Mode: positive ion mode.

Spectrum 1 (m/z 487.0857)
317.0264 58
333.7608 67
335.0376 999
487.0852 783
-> Likely formula C21H20O12 ([M+Na]+, ion C21H20NaO12+). This ion alone may not settle the call. Confidence 0.92. Eluted at 118 s.
Annotated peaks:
- 487.0852 precursor
- 335.0376 C13H12NaO9+

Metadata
Sample origin: Hypericum perforatum
Acquired on: Orbitrap Fusion
Study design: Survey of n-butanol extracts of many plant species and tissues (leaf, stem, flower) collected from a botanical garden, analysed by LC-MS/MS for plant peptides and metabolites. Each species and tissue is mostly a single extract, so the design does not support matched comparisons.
Material: leaf
Setting: botanical garden, adult live plants
Data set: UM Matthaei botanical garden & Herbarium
Tags: Plant peptides
